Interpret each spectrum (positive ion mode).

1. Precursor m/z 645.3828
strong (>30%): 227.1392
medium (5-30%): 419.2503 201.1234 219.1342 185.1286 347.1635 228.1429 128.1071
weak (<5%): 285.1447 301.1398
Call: C29H53N6O10+; most likely C29H52N6O10 as [M+H]+. No structure assigned. Class: Fatty Acyls. Retention 2.8 min.
Ranked candidates for C29H52N6O10 [M+H]+: CC(=O)NCCCCCNC(=O)CCC(=O)N(O)CCCCCNC(=O)CCC(=O)N(O)CCCCCNC(=O)CCC(=O)O (in silico), p=22% | CC(=O)N(O)CCCCCNC(=O)CCC(=O)N(O)CCCCCNC(=O)CCC(=O)N(O)CCCCCNC(=O)CCC=O, p=5% | none of these, p=73%
Peak assignments: 419.2503 = C18H35N4O7+ | 347.1635 = C23H23O3+ | 227.1392 = C11H19N2O3+ | 219.1342 = C9H19N2O4+ | 201.1234 = C9H17N2O3+ | 185.1286 = C9H17N2O2+ | 128.1071 = C7H14NO+

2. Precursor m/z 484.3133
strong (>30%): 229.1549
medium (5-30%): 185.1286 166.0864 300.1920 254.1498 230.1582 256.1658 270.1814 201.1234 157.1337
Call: C23H42N5O6+; most likely C23H41N5O6 as [M+H]+. No structure assigned. Class: Polypeptides. Retention 2.8 min.
Peak assignments: 300.1920 = C14H26N3O4+ (C9H16N2O2 lost) | 270.1814 = C13H24N3O3+ | 256.1658 = C12H22N3O3+ | 254.1498 = C12H20N3O3+ | 229.1549 = C11H21N2O3+ | 201.1234 = C9H17N2O3+ | 185.1286 = C9H17N2O2+ | 166.0864 = C9H12NO2+ | 157.1337 = C8H17N2O+

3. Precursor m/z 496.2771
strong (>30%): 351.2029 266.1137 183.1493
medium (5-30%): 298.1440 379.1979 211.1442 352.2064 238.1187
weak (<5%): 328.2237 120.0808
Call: C23H38N5O7+; most likely C23H37N5O7 as [M+H]+. No structure assigned. Class: Polypeptides. Retention 2.8 min.
Ranked candidates for C23H37N5O7 [M+H]+: CCC(C)C(NC(=O)C1CCCN1C(=O)CNC(=O)C1CCC(=O)N1)C(=O)NC(C(=O)O)C(C)C (in silico), p=15% | CC(C)CC(NC(=O)C1CCCN1C(=O)CNC(=O)C1CCC(=O)N1)C(=O)NC(C(=O)O)C(C)C (in silico), p=4% | none of these, p=81%
Peak assignments: 379.1979 = C18H27N4O5+ (C5H11NO2 lost) | 351.2029 = C17H27N4O4+ (C6H11NO3 lost) | 328.2237 = C16H30N3O4+ (C7H8N2O3 lost) | 266.1137 = C12H16N3O4+ | 238.1187 = C11H16N3O3+ | 211.1442 = C11H19N2O2+ | 183.1493 = C10H19N2O+

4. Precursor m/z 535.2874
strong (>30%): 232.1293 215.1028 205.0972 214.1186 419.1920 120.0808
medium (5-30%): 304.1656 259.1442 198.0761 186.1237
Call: C25H39N6O7+; most likely C25H38N6O7 as [M+H]+. No structure assigned. Class: Polypeptides. Retention 2.8 min.
Peak assignments: 419.1920 = C20H27N4O6+ (C5H12N2O lost) | 304.1656 = C16H22N3O3+ | 259.1442 = C15H19N2O2+ | 232.1293 = C9H18N3O4+ | 215.1028 = C9H15N2O4+ | 214.1186 = C9H16N3O3+ | 205.0972 = C11H13N2O2+ | 198.0761 = C9H12NO4+ | 186.1237 = C8H16N3O2+ | 120.0808 = C8H10N+

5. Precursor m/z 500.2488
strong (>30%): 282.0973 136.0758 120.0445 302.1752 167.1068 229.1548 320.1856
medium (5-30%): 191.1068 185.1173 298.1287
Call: C24H38NO10+; most likely C24H37NO10 as [M+H]+. No structure assigned. Retention 2.9 min.
Peak assignments: 320.1856 = C18H26NO4+ (C6H12O6 lost) | 302.1752 = C18H24NO3+ (C6H14O7 lost) | 298.1287 = C14H20NO6+ | 282.0973 = C13H16NO6+ | 191.1068 = C12H15O2+ | 185.1173 = C10H17O3+ | 167.1068 = C10H15O2+ | 136.0758 = C8H10NO+ | 120.0445 = C7H6NO+

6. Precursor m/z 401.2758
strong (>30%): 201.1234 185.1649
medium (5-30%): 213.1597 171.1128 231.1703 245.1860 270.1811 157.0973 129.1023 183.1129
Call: C19H37N4O5+; most likely C19H36N4O5 as [M+H]+. No structure assigned. Class: Polypeptides. Retention 2.9 min.
Peak assignments: 270.1811 = C13H24N3O3+ (C6H13NO2 lost) | 245.1860 = C12H25N2O3+ (C7H12N2O2 lost) | 231.1703 = C11H23N2O3+ (C8H14N2O2 lost) | 213.1597 = C11H21N2O2+ (C8H16N2O3 lost) | 201.1234 = C9H17N2O3+ | 185.1649 = C10H21N2O+ | 183.1129 = C9H15N2O2+ | 171.1128 = C8H15N2O2+ | 157.0973 = C7H13N2O2+ | 129.1023 = C6H13N2O+

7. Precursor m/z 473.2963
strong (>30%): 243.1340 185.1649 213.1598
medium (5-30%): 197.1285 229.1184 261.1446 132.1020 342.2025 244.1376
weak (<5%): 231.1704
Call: C22H41N4O7+; most likely C22H40N4O7 as [M+H]+. No structure assigned. Retention 2.9 min.
Peak assignments: 342.2025 = C16H28N3O5+ (C6H13NO2 lost) | 261.1446 = C11H21N2O5+ | 243.1340 = C11H19N2O4+ | 231.1704 = C11H23N2O3+ | 229.1184 = C10H17N2O4+ | 213.1598 = C11H21N2O2+ | 197.1285 = C10H17N2O2+ | 185.1649 = C10H21N2O+ | 132.1020 = C6H14NO2+

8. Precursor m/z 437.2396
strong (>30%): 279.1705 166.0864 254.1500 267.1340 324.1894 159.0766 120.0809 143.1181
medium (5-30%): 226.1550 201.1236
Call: C21H33N4O6+; most likely C21H32N4O6 as [M+H]+. No structure assigned. Retention 3.0 min.
Peak assignments: 279.1705 = C15H23N2O3+ (C6H10N2O3 lost) | 267.1340 = C13H19N2O4+ (C8H14N2O2 lost) | 254.1500 = C12H20N3O3+ (C9H13NO3 lost) | 226.1550 = C11H20N3O2+ | 201.1236 = C9H17N2O3+ | 166.0864 = C9H12NO2+ | 159.0766 = C6H11N2O3+ | 143.1181 = C7H15N2O+ | 120.0809 = C8H10N+

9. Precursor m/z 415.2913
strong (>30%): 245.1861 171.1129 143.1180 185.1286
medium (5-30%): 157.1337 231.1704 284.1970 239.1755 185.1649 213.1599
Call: C20H39N4O5+; most likely C20H38N4O5 as [M+H]+. No structure assigned. Retention 3.0 min.
Peak assignments: 284.1970 = C14H26N3O3+ (C6H13NO2 lost) | 245.1861 = C12H25N2O3+ (C8H14N2O2 lost) | 239.1755 = C13H23N2O2+ (C7H16N2O3 lost) | 231.1704 = C11H23N2O3+ (C9H16N2O2 lost) | 213.1599 = C11H21N2O2+ | 185.1649 = C10H21N2O+ | 185.1286 = C9H17N2O2+ | 171.1129 = C8H15N2O2+ | 157.1337 = C8H17N2O+ | 143.1180 = C7H15N2O+

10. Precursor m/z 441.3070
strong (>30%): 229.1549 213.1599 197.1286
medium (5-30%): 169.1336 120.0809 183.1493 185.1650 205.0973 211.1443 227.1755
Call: C22H41N4O5+; most likely C22H40N4O5 as [M+H]+. No structure assigned. Retention 3.0 min.
Peak assignments: 229.1549 = C11H21N2O3+ | 227.1755 = C12H23N2O2+ | 213.1599 = C11H21N2O2+ | 211.1443 = C11H19N2O2+ | 205.0973 = C11H13N2O2+ | 197.1286 = C10H17N2O2+ | 185.1650 = C10H21N2O+ | 183.1493 = C10H19N2O+ | 169.1336 = C9H17N2O+ | 120.0809 = C8H10N+

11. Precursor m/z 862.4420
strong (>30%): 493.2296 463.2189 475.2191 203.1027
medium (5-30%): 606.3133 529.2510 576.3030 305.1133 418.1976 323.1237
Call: Unknown. Retention 3.0 min.

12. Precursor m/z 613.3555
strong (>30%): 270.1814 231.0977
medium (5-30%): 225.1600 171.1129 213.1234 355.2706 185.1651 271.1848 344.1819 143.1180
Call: C28H49N6O9+; most likely C28H48N6O9 as [M+H]+. No structure assigned. Retention 3.0 min.
Peak assignments: 355.2706 = C18H35N4O3+ | 344.1819 = C15H26N3O6+ | 270.1814 = C13H24N3O3+ | 231.0977 = C9H15N2O5+ | 225.1600 = C12H21N2O2+ | 213.1234 = C10H17N2O3+ | 185.1651 = C10H21N2O+ | 171.1129 = C8H15N2O2+ | 143.1180 = C7H15N2O+

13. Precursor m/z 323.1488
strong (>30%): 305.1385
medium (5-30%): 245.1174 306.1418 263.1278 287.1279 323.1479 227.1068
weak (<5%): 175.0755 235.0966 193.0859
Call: C17H23O6+; most likely C17H22O6 as [M+H]+. No structure assigned. Retention 3.0 min.
Ranked candidates for C17H22O6 [M+H]+: CC(=O)OCCc1c(C)c(O)c2c(c1CO)C(=O)C(C)(C)C2O (in silico), p=8% | CC(=O)OCC1(C)C=C2C(=O)C(C)(O)C3(CC3)C3(C)OC23C1O, p=4% | none of these, p=88%
Peak assignments: 323.1479 = precursor | 305.1385 = C17H21O5+ (H2O lost) | 287.1279 = C17H19O4+ (2 H2O lost) | 263.1278 = C15H19O4+ (C2H4O2 lost) | 245.1174 = C15H17O3+ (C2H6O3 lost) | 227.1068 = C15H15O2+ (C2H8O4 lost)

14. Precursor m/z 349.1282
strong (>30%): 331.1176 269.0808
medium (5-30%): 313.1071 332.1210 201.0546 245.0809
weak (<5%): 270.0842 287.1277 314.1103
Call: C18H21O7+; most likely C18H20O7 as [M+H]+. No structure assigned. Retention 3.1 min.
Ranked candidates for C18H20O7 [M+H]+: 15-O-desmethyl-(5Z)-7-oxozeaenol, CC1CC=CC(=O)C(O)C(O)CC=Cc2cc(O)cc(O)c2C(=O)O1, p=14% | none of these, p=86%
Peak assignments: 331.1176 = C18H19O6+ (H2O lost) | 313.1071 = C18H17O5+ (2 H2O lost) | 269.0808 = C16H13O4+ (C2H8O3 lost) | 245.0809 = C14H13O4+ (C4H8O3 lost) | 201.0546 = C12H9O3+ (C6H12O4 lost)

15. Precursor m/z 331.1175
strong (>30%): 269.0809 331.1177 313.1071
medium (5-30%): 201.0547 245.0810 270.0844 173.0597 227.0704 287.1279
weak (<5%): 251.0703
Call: Ion formula C18H19O6+; adduct and structure open. Retention 3.1 min.
Peak assignments: 331.1177 = precursor | 313.1071 = C18H17O5+ (H2O lost) | 287.1279 = C17H19O4+ (CO2 lost) | 269.0809 = C16H13O4+ (C2H6O2 lost) | 251.0703 = C16H11O3+ (C2H8O3 lost) | 245.0810 = C14H13O4+ (C4H6O2 lost) | 227.0704 = C14H11O3+ (C4H8O3 lost) | 201.0547 = C12H9O3+ (C6H10O3 lost) | 173.0597 = C11H9O2+ (C7H10O4 lost)

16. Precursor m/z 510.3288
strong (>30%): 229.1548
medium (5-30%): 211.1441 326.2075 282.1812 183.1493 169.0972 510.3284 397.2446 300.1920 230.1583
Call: C25H44N5O6+; most likely C25H43N5O6 as [M+H]+. No structure assigned. Class: Polypeptides. Retention 3.1 min.
Peak assignments: 510.3284 = precursor | 397.2446 = C19H33N4O5+ (C6H11NO lost) | 326.2075 = C16H28N3O4+ (C9H16N2O2 lost) | 300.1920 = C14H26N3O4+ | 282.1812 = C14H24N3O3+ | 229.1548 = C11H21N2O3+ | 211.1441 = C11H19N2O2+ | 183.1493 = C10H19N2O+ | 169.0972 = C8H13N2O2+

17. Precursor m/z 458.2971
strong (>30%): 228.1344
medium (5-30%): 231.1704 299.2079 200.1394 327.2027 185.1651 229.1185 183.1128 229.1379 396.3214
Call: C21H40N5O6+; most likely C21H39N5O6 as [M+H]+. No structure assigned. Retention 3.1 min.
Peak assignments: 327.2027 = C15H27N4O4+ (C6H13NO2 lost) | 299.2079 = C14H27N4O3+ (C7H13NO3 lost) | 231.1704 = C11H23N2O3+ | 229.1185 = C10H17N2O4+ | 228.1344 = C10H18N3O3+ | 200.1394 = C9H18N3O2+ | 185.1651 = C10H21N2O+ | 183.1128 = C9H15N2O2+

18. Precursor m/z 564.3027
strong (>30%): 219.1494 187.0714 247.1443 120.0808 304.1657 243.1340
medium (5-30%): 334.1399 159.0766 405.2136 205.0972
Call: C27H42N5O8+; most likely C27H41N5O8 as [M+H]+. No structure assigned. Class: Polypeptides. Retention 3.1 min.
Peak assignments: 405.2136 = C20H29N4O5+ (C7H13NO3 lost) | 334.1399 = C16H20N3O5+ | 304.1657 = C16H22N3O3+ | 247.1443 = C14H19N2O2+ | 243.1340 = C11H19N2O4+ | 219.1494 = C13H19N2O+ | 205.0972 = C11H13N2O2+ | 187.0714 = C7H11N2O4+ | 159.0766 = C6H11N2O3+ | 120.0808 = C8H10N+

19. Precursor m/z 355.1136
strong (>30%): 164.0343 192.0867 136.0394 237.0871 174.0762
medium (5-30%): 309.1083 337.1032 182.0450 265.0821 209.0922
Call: C15H19N2O8+; most likely C15H18N2O8 as [M+H]+. No structure assigned. Retention 3.2 min.
Peak assignments: 337.1032 = C15H17N2O7+ (H2O lost) | 309.1083 = C14H17N2O6+ (CH2O2 lost) | 265.0821 = C12H13N2O5+ (C3H6O3 lost) | 237.0871 = C11H13N2O4+ (C4H6O4 lost) | 209.0922 = C10H13N2O3+ (C5H6O5 lost) | 192.0867 = C7H14NO5+ (C8H5NO3 lost) | 182.0450 = C8H8NO4+ (C7H11NO4 lost) | 174.0762 = C7H12NO4+ (C8H7NO4 lost) | 164.0343 = C8H6NO3+ (C7H13NO5 lost) | 136.0394 = C7H6NO2+

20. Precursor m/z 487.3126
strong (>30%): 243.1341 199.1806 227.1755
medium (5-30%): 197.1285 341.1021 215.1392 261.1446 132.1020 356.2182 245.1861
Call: C23H43N4O7+; most likely C23H42N4O7 as [M+H]+. No structure assigned. Retention 3.2 min.
Peak assignments: 356.2182 = C17H30N3O5+ (C6H13NO2 lost) | 261.1446 = C11H21N2O5+ | 245.1861 = C12H25N2O3+ | 243.1341 = C11H19N2O4+ | 227.1755 = C12H23N2O2+ | 215.1392 = C10H19N2O3+ | 199.1806 = C11H23N2O+ | 197.1285 = C10H17N2O2+ | 132.1020 = C6H14NO2+

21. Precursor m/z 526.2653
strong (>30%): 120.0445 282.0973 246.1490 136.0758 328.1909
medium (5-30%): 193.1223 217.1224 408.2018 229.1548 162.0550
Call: C26H40NO10+; most likely C26H39NO10 as [M+H]+. No structure assigned. Class: Fatty Acyls. Retention 3.2 min.
Peak assignments: 408.2018 = C21H30NO7+ (C5H10O3 lost) | 328.1909 = C20H26NO3+ (C6H14O7 lost) | 282.0973 = C13H16NO6+ | 246.1490 = C15H20NO2+ | 217.1224 = C14H17O2+ | 193.1223 = C12H17O2+ | 162.0550 = C9H8NO2+ | 136.0758 = C8H10NO+ | 120.0445 = C7H6NO+

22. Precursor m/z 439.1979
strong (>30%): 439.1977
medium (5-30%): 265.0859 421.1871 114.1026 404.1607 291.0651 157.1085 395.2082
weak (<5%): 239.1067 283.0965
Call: C23H27N4O5+; most likely C23H26N4O5 as [M+H]+. No structure assigned. Retention 3.2 min.
Ranked candidates for C23H26N4O5 [M+H]+: NC(N)=NCCCCNC(=O)C=Cc1ccc2c(c1)C(C(=O)O)C(c1ccc(O)cc1)O2, p=9% | NC(N)=NCCCCNC(=O)C1c2cc(C=CC(=O)O)ccc2OC1c1ccc(O)cc1, p=9% | N=C(N)NCCCCNC(=O)C1C(=Cc2ccc(O)cc2)C(=O)OC1c1ccc(O)cc1 (in silico), p=3% | none of these, p=79%
Peak assignments: 439.1977 = precursor | 421.1871 = C23H25N4O4+ (H2O lost) | 404.1607 = C23H22N3O4+ (H2O + NH3 lost) | 395.2082 = C22H27N4O3+ (CO2 lost) | 291.0651 = C18H11O4+ (C5H16N4O lost) | 283.0965 = C17H15O4+ (C6H12N4O lost) | 265.0859 = C17H13O3+ (C6H14N4O2 lost) | 239.1067 = C16H15O2+ | 157.1085 = C6H13N4O+ | 114.1026 = C5H12N3+

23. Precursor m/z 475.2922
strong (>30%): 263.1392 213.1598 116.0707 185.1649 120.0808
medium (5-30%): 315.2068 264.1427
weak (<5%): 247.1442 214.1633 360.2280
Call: C25H39N4O5+; most likely C25H38N4O5 as [M+H]+. No structure assigned. Class: Polypeptides. Retention 3.3 min.
Ranked candidates for C25H38N4O5 [M+H]+: CC(C)CC(N)C(=O)NC(C(=O)NC(Cc1ccccc1)C(=O)N1CCCC1C(=O)O)C(C)C (in silico), p=6% | CCC(C)C(N)C(=O)NC(C(=O)NC(Cc1ccccc1)C(=O)N1CCCC1C(=O)O)C(C)C (in silico), p=4% | none of these, p=90%
Peak assignments: 360.2280 = C20H30N3O3+ (C5H9NO2 lost) | 315.2068 = C19H27N2O2+ (C6H12N2O3 lost) | 263.1392 = C14H19N2O3+ | 247.1442 = C14H19N2O2+ | 213.1598 = C11H21N2O2+ | 185.1649 = C10H21N2O+ | 120.0808 = C8H10N+ | 116.0707 = C5H10NO2+

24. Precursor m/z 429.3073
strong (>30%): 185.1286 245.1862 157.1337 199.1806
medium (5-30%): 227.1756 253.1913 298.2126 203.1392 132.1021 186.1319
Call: C21H41N4O5+; most likely C21H40N4O5 as [M+H]+. No structure assigned. Class: Polypeptides. Retention 3.3 min.
Peak assignments: 298.2126 = C15H28N3O3+ (C6H13NO2 lost) | 253.1913 = C14H25N2O2+ (C7H16N2O3 lost) | 245.1862 = C12H25N2O3+ (C9H16N2O2 lost) | 227.1756 = C12H23N2O2+ | 203.1392 = C9H19N2O3+ | 199.1806 = C11H23N2O+ | 185.1286 = C9H17N2O2+ | 157.1337 = C8H17N2O+ | 132.1021 = C6H14NO2+

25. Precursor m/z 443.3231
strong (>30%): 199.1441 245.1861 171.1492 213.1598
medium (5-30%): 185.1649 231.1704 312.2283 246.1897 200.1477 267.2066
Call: C22H43N4O5+; most likely C22H42N4O5 as [M+H]+. No structure assigned. Retention 3.3 min.
Peak assignments: 312.2283 = C16H30N3O3+ (C6H13NO2 lost) | 267.2066 = C15H27N2O2+ (C7H16N2O3 lost) | 245.1861 = C12H25N2O3+ (C10H18N2O2 lost) | 231.1704 = C11H23N2O3+ | 213.1598 = C11H21N2O2+ | 199.1441 = C10H19N2O2+ | 185.1649 = C10H21N2O+ | 171.1492 = C9H19N2O+

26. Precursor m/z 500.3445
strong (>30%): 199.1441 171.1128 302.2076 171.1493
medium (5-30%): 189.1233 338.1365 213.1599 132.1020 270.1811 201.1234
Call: C24H46N5O6+; most likely C24H45N5O6 as [M+H]+. No structure assigned. Retention 3.3 min.
Peak assignments: 302.2076 = C14H28N3O4+ (C10H18N2O2 lost) | 270.1811 = C13H24N3O3+ | 213.1599 = C11H21N2O2+ | 201.1234 = C9H17N2O3+ | 199.1441 = C10H19N2O2+ | 189.1233 = C8H17N2O3+ | 171.1493 = C9H19N2O+ | 171.1128 = C8H15N2O2+ | 132.1020 = C6H14NO2+

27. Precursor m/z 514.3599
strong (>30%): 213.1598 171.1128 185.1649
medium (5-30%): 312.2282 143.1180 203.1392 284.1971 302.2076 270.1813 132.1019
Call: C25H48N5O6+; most likely C25H47N5O6 as [M+H]+. No structure assigned. Retention 3.3 min.
Peak assignments: 312.2282 = C16H30N3O3+ | 302.2076 = C14H28N3O4+ | 284.1971 = C14H26N3O3+ | 270.1813 = C13H24N3O3+ | 213.1598 = C11H21N2O2+ | 203.1392 = C9H19N2O3+ | 185.1649 = C10H21N2O+ | 171.1128 = C8H15N2O2+ | 143.1180 = C7H15N2O+ | 132.1019 = C6H14NO2+

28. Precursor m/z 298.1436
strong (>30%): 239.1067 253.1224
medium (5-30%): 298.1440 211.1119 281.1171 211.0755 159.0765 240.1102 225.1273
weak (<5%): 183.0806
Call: Ion formula C18H20NO3+; adduct and structure open. Retention 3.3 min.
Peak assignments: 298.1440 = precursor | 281.1171 = C18H17O3+ (NH3 lost) | 253.1224 = C17H17O2+ (CH3NO lost) | 239.1067 = C16H15O2+ (C2H5NO lost) | 225.1273 = C16H17O+ (C2H3NO2 lost) | 211.1119 = C15H15O+ (C3H5NO2 lost) | 211.0755 = C14H11O2+ (C4H9NO lost) | 183.0806 = C13H11O+ (C5H9NO2 lost)

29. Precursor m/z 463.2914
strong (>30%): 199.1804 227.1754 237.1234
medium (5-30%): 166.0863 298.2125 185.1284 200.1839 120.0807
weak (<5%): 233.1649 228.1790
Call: C24H39N4O5+; most likely C24H38N4O5 as [M+H]+. No structure assigned. Class: Polypeptides. Retention 3.3 min.
Ranked candidates for C24H38N4O5 [M+H]+: CC(C)CC(N)C(=O)NC(CC(C)C)C(=O)NC(C)C(=O)NC(Cc1ccccc1)C(=O)O, p=10% | none of these, p=90%
Peak assignments: 298.2125 = C15H28N3O3+ (C9H11NO2 lost) | 237.1234 = C12H17N2O3+ | 227.1754 = C12H23N2O2+ | 199.1804 = C11H23N2O+ | 185.1284 = C9H17N2O2+ | 166.0863 = C9H12NO2+ | 120.0807 = C8H10N+

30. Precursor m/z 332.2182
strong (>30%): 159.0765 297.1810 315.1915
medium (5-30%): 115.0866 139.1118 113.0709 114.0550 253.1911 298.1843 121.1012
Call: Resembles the [M+H]+ spectrum of 3-hydroxydecenoyl citrulline (CCCCCCCC(O)CC(=O)NC(CCCNC(N)=O)C(=O)O, m/z 346.2336); the precursor differs by -CH2. (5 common, 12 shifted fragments) Likely C15H29N3O5, observed as [M+H]+. Reads as one CH2 fewer (demethylated form or lower homolog). Treat the relationship as a lead only. Retention 3.3 min.
Peak assignments: 315.1915 = C15H27N2O5+ (NH3 lost) | 297.1810 = C15H25N2O4+ (H2O + NH3 lost) | 253.1911 = C14H25N2O2+ (CH5NO3 lost) | 159.0765 = C6H11N2O3+ (C9H19NO2 lost) | 139.1118 = C9H15O+ (C6H15N3O4 lost) | 121.1012 = C9H13+ | 115.0866 = C5H11N2O+ | 114.0550 = C5H8NO2+ | 113.0709 = C5H9N2O+

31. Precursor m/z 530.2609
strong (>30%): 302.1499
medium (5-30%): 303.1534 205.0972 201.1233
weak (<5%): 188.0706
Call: C26H36N5O7+; most likely C26H35N5O7 as [M+H]+. No structure assigned. Retention 3.3 min.
Ranked candidates for C26H35N5O7 [M+H]+: CCC(C)C(NC(=O)C(N)CC(=O)O)C(=O)N1CCCC1C(=O)NC(Cc1c[nH]c2ccccc12)C(=O)O (in silico), p=6% | CC(C)CC(NC(=O)C(N)CC(=O)O)C(=O)N1CCCC1C(=O)NC(Cc1c[nH]c2ccccc12)C(=O)O (in silico), p=5% | none of these, p=89%
Peak assignments: 302.1499 = C16H20N3O3+ | 205.0972 = C11H13N2O2+ | 201.1233 = C9H17N2O3+

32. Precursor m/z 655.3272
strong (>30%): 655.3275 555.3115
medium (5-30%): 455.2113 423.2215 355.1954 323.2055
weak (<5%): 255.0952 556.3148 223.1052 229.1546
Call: C27H48N6NaO11+; most likely C27H48N6O11 as [M+Na]+. No structure assigned. Class: Fatty Acyls. Retention 3.3 min.
Peak assignments: 655.3275 = precursor | 555.3115 = C23H44N6NaO8+ (C4H4O3 lost) | 255.0952 = C9H16N2NaO5+ | 229.1546 = C11H21N2O3+ | 223.1052 = C9H16N2NaO3+

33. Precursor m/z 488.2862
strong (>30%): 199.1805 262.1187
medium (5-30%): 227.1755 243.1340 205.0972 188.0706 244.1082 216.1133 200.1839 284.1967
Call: C25H38N5O5+; most likely C25H37N5O5 as [M+H]+. No structure assigned. Class: Polypeptides. Retention 3.4 min.
Peak assignments: 284.1967 = C14H26N3O3+ | 262.1187 = C13H16N3O3+ | 244.1082 = C13H14N3O2+ | 243.1340 = C11H19N2O4+ | 227.1755 = C12H23N2O2+ | 216.1133 = C12H14N3O+ | 205.0972 = C11H13N2O2+ | 199.1805 = C11H23N2O+ | 188.0706 = C11H10NO2+

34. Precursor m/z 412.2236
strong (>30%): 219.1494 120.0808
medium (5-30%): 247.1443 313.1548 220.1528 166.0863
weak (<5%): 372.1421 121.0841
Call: C23H30N3O4+; most likely C23H29N3O4 as [M+H]+. No structure assigned. Retention 3.4 min.
Ranked candidates for C23H29N3O4 [M+H]+: Val-Phe-Phe, CC(C)C(N)C(=O)NC(Cc1ccccc1)C(=O)NC(Cc1ccccc1)C(=O)O, p=22% | Phe-Val-Phe, CC(C)C(NC(=O)C(N)Cc1ccccc1)C(=O)NC(Cc1ccccc1)C(=O)O, p=7% | none of these, p=71%
Peak assignments: 313.1548 = C18H21N2O3+ (C5H9NO lost) | 247.1443 = C14H19N2O2+ (C9H11NO2 lost) | 219.1494 = C13H19N2O+ (C10H11NO3 lost) | 166.0863 = C9H12NO2+ | 120.0808 = C8H10N+

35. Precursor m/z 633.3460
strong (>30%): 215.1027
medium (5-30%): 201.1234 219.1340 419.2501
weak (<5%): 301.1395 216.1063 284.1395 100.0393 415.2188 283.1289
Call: C27H49N6O11+; most likely C27H48N6O11 as [M+H]+. No structure assigned. Class: Fatty Acyls. Retention 3.4 min.
Ranked candidates for C27H48N6O11 [M+H]+: O=C(O)CCC(=O)NCCCCCN(O)C(=O)CCC(=O)NCCCCCN(O)C(=O)CCC(=O)NCCCCC[N+](=O)[O-] (in silico), p=14% | CC(=O)N(O)CCCNC(=O)CCC(=O)N(O)CCCCCNC(=O)CCC(=O)N(O)CCCCCNC(=O)CCC(=O)O (in silico), p=3% | none of these, p=83%
Peak assignments: 419.2501 = C18H35N4O7+ | 301.1395 = C13H21N2O6+ | 219.1340 = C9H19N2O4+ | 215.1027 = C9H15N2O4+ | 201.1234 = C9H17N2O3+

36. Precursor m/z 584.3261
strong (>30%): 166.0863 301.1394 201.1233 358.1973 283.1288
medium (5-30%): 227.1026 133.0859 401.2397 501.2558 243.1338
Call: Ion formula C27H46N5O9+; adduct and structure open. Retention 3.4 min.
Peak assignments: 501.2558 = C22H37N4O9+ (C5H9N lost) | 401.2397 = C18H33N4O6+ (C9H13NO3 lost) | 358.1973 = C16H28N3O6+ | 301.1394 = C13H21N2O6+ | 283.1288 = C13H19N2O5+ | 243.1338 = C11H19N2O4+ | 227.1026 = C10H15N2O4+ | 201.1233 = C9H17N2O3+ | 166.0863 = C9H12NO2+ | 133.0859 = C6H13O3+

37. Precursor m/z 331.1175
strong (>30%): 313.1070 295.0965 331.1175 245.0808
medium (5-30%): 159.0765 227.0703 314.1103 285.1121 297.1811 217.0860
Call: Ion formula C18H19O6+; adduct and structure open. Retention 3.4 min.
Peak assignments: 331.1175 = precursor | 313.1070 = C18H17O5+ (H2O lost) | 295.0965 = C18H15O4+ (2 H2O lost) | 285.1121 = C17H17O4+ (CH2O2 lost) | 245.0808 = C14H13O4+ (C4H6O2 lost) | 227.0703 = C14H11O3+ (C4H8O3 lost) | 217.0860 = C13H13O3+ (C5H6O3 lost)

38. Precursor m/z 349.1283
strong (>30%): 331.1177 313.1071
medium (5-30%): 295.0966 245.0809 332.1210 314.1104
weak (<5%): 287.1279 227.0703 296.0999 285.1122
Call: C18H21O7+; most likely C18H20O7 as [M+H]+. No structure assigned. Retention 3.5 min.
Ranked candidates for C18H20O7 [M+H]+: 15-O-desmethyl-(5Z)-7-oxozeaenol, CC1CC=CC(=O)C(O)C(O)CC=Cc2cc(O)cc(O)c2C(=O)O1, p=19% | none of these, p=81%
Peak assignments: 331.1177 = C18H19O6+ (H2O lost) | 313.1071 = C18H17O5+ (2 H2O lost) | 295.0966 = C18H15O4+ (3 H2O lost) | 245.0809 = C14H13O4+ (C4H8O3 lost)

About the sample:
Mass spectrometer: Q Exactive
Run type: pooled QC
Method: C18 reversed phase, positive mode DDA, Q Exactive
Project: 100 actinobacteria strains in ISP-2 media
